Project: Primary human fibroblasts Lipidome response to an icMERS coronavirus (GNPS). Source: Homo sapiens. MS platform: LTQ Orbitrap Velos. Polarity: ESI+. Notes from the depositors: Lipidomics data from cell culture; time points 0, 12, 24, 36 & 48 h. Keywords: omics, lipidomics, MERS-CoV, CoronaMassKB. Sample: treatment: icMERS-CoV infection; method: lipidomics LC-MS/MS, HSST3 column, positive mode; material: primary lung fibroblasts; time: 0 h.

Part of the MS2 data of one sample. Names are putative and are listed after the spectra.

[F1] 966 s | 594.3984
- abundant [> 30 %]: 135.0798 [C9H11O+] / 173.0954 [C12H13O+] / 309.2049 [C18H29O4+]
- less abundant [5–30 %]: 175.1111 [C12H15O+] / 184.0724 / 191.1058 [C12H15O2+] / 235.1315 [C14H19O3+] / 253.1422 [C14H21O4+]
- low abundance [≤ 5 %]: 101.0594 [C5H9O2+] / 119.0697 / 175.1323 [C9H19O3+] / 305.1526
[F2] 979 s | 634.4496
- abundant [> 30 %]: 101.0595 [C5H9O2+] / 133.0854 [C6H13O3+] / 185.1530 [C11H21O2+] / 247.2046 [C17H27O+] / 287.1479 [C14H23O6+] / 291.2307 [C19H31O2+] / 371.2413 [C20H35O6+]
- less abundant [5–30 %]: 103.0387 [C4H7O3+] / 121.0644 [C8H9O+] / 131.0698 [C6H11O3+] / 147.0798 [C10H11O+] / 149.0956 [C10H13O+] / 165.0904 [C10H13O2+] / 169.0853 [C9H13O3+] / 177.1115 [C8H17O4+] / 191.1061 [C12H15O2+] / 209.1164 [C12H17O3+] / 335.2566 [C21H35O3+]
[F3] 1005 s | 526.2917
- abundant [> 30 %]: 385.2723 [C25H37O3+]
- less abundant [5–30 %]: 91.0540 [C7H7+] / 93.0697 [C7H9+] / 95.0853 [C7H11+] / 98.9838 [H4O4P+] / 105.0695 [C8H9+] / 107.0851 [C8H11+] / 117.0693 [C9H9+] / 119.0851 [C9H11+] / 121.1010 [C9H13+] / 131.0849 [C10H11+] / 133.1006 [C10H13+] / 143.0855 [C11H11+] / 145.1007 [C11H13+] / 159.1163 [C12H15+] / 227.1996 [C14H27O2+] / 354.2774
- low abundance [≤ 5 %]: 157.1010 [C12H13+]
[F4] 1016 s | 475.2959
- abundant [> 30 %]: 307.1078 [C16H20O4P+] / 363.1703 [C20H28O4P+]
- less abundant [5–30 %]: 251.0458 [C12H12O4P+]
- low abundance [≤ 5 %]: 135.0799 [C9H11O+] / 419.2307
[F5] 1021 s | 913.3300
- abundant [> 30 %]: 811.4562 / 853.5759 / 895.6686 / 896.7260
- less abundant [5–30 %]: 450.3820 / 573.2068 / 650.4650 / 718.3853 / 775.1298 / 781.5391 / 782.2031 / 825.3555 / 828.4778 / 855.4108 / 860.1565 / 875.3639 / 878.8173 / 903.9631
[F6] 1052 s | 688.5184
- abundant [> 30 %]: 133.0855 [C6H13O3+]
- less abundant [5–30 %]: 97.1009 [C7H13+] / 117.0908 [C6H13O2+] / 177.1116 [C8H17O4+] / 257.2463 [C16H33O2+]
- low abundance [≤ 5 %]: 111.1166 [C8H15+] / 131.0699 [C6H11O3+] / 175.0964 [C8H15O4+] / 221.1374 [C10H21O5+]
[F7] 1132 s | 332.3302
- abundant [> 30 %]: 332.3307 [C23H42N+ precursor]
- less abundant [5–30 %]: 91.0541 [C7H7+] / 240.2681 [C16H34N+ (loss of C7H8)]
[F8] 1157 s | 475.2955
- abundant [> 30 %]: 307.1084 [C16H20O4P+] / 363.1707 [C20H28O4P+]
- less abundant [5–30 %]: 251.0462 [C12H12O4P+] / 419.2328 [C24H36O4P+ (loss of C4H8)]
[F9] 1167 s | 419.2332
- abundant [> 30 %]: 251.0460 [C12H12O4P+] / 307.1084 [C16H20O4P+] / 363.1707 [C20H28O4P+ (loss of C4H8)]
- less abundant [5–30 %]: 123.0801 [C8H11O+] / 135.0800 [C9H11O+]
[F10] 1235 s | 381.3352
- abundant [> 30 %]: 95.0853 [C7H11+] / 109.1009 [C8H13+] / 123.1164 [C9H15+] / 137.1320 [C10H17+] / 151.1477 [C11H19+] / 363.3244 [C24H43O2+ (loss of H2O)]
- less abundant [5–30 %]: 97.1010 [C7H13+] / 107.0852 [C8H11+] / 111.0802 [C7H11O+] / 111.1166 [C8H15+] / 121.1008 [C9H13+] / 135.1164 [C10H15+] / 137.0956 [C9H13O+] / 139.1112 [C9H15O+] / 149.1320 [C11H17+] / 163.1476 [C12H19+] / 191.1788 [C14H23+] / 345.3140 [C24H41O+ (loss of 2 H2O)]
[F11] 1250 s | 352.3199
- abundant [> 30 %]: 95.0854 [C7H11+] / 109.1009 [C8H13+] / 142.1586 [C9H20N+] / 335.2934 [C22H39O2+ (loss of NH3)] / 352.3202 [C22H42NO2+ precursor]
- less abundant [5–30 %]: 97.1010 [C7H13+] / 121.1009 [C9H13+] / 123.1165 [C9H15+] / 127.1114 [C8H15O+] / 128.1430 [C8H18N+] / 135.1165 [C10H15+] / 137.1320 [C10H17+] / 156.1742 [C10H22N+] / 163.1477 [C12H19+] / 173.1319 [C13H17+] / 210.1846 [C13H24NO+] / 317.2829 [C22H37O+ (loss of H2O + NH3)] / 334.3094 [C22H40NO+ (loss of H2O)]
[F12] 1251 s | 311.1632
- abundant [> 30 %]: 135.0438 [C8H7O2+ methylenedioxybenzyl or methoxybenzoyl] / 161.0957 [C11H13O+] / 311.1635 [C20H23O3+ precursor]
- less abundant [5–30 %]: 177.0542 [C10H9O3+]
- low abundance [≤ 5 %]: 203.1062 [C13H15O2+] / 255.1009 [C16H15O3+ (loss of C4H8)]

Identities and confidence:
F1 (594.3984): Likely formula C33H52O8 ([M+NH4]+, ion C33H56NO8+). Likely class: Benzene and substituted derivatives.
Structure candidates for C33H52O8 [M+NH4]+, most likely first: CCCCOCCOCC(O)COc1ccc(C(C)(C)c2ccc(OCC(O)COCCOCCCC)cc2)cc1 (in silico) (0.21) | not listed (0.79)
F2 (634.4496): [M+NH4]+ of C33H60O10: Nonoxynol-9, CCCCCCCCCc1ccc(OCCOCCOCCOCCOCCOCCOCCOCCOCCO)cc1, or an isomer much like it. Likely class: Phenol ethers.
Structure candidates for C33H60O10 [M+NH4]+, most likely first: Nonoxynol-9, CCCCCCCCCc1ccc(OCCOCCOCCOCCOCCOCCOCCOCCOCCO)cc1 (0.36) | CCC(C)CC(C)(CC)c1ccc(OCCOCCOCCOCCOCCOCCOCCOCCOCCO)cc1 (0.06) | CCC(C)CCC(CC)c1ccc(OCCOCCOCCOCCOCCOCCOCCOCCOCCO)cc1 (0.05) | CCCCCCC(C)(C)c1ccc(OCCOCCOCCOCCOCCOCCOCCOCCOCCO)cc1 (0.04) | not listed (0.49)
F3 (526.2917): [M+H]+ of LPE 22:6, C27H44NO7P (rule-based lipid annotation).
F4 (475.2959): Likely formula C28H43O4P ([M+H]+, ion C28H44O4P+). Likely class: Organic phosphoric acids and derivatives. Estimated probability 0.99.
Structure candidates for C28H43O4P [M+H]+, most likely first: bis(2,4-ditert-butylphenyl) hydrogen phosphate, CC(C)(C)c1ccc(OP(=O)(O)Oc2ccc(C(C)(C)C)cc2C(C)(C)C)c(C(C)(C)C)c1 (0.35) | not listed (0.65)
F5 (913.3300): No annotation.
F6 (688.5184): Level 3: related to the [M+NH4]+ ion of Polidocanol, CCCCCCCCCCCCOCCOCCOCCOCCOCCOCCOCCOCCOCCO, with +C4H8O2 (+88.0524 Da). Likely C34H70O12, observed as [M+NH4]+. Treat the relationship as a lead only.
F7 (332.3302): [M]+ of C23H42N: Benzyl-dimethyl-tetradecylammonium, CCCCCCCCCCCCCC[N+](C)(C)Cc1ccccc1, or an isomer much like it. Likely class: Benzene and substituted derivatives. Estimated probability 0.97.
Structure candidates for C23H42N [M]+, most likely first: Benzyl-dimethyl-tetradecylammonium, CCCCCCCCCCCCCC[N+](C)(C)Cc1ccccc1 (0.48) | not listed (0.52)
F8 (475.2955): Likely formula C28H43O4P ([M+H]+, ion C28H44O4P+). Likely class: Organic phosphoric acids and derivatives. Estimated probability 0.99.
Structure candidates for C28H43O4P [M+H]+, most likely first: bis(2,4-ditert-butylphenyl) hydrogen phosphate, CC(C)(C)c1ccc(OP(=O)(O)Oc2ccc(C(C)(C)C)cc2C(C)(C)C)c(C(C)(C)C)c1 (0.56) | not listed (0.44)
F9 (419.2332): Likely formula C24H35O4P ([M+H]+, ion C24H36O4P+). Likely class: Organic phosphoric acids and derivatives.
F10 (381.3352): Likely formula C24H44O3 ([M+H]+, ion C24H45O3+). Estimated probability 0.81.
F11 (352.3199): The ion is C22H42NO2+. Estimated probability 0.95.
F12 (311.1632): [M+H]+ of Avobenzone (C20H22O3); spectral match. COc1ccc(C(=O)CC(=O)c2ccc(C(C)(C)C)cc2)cc1. Belongs to Phenylpropanoids and polyketides > Linear 1,3-diarylpropanoids.
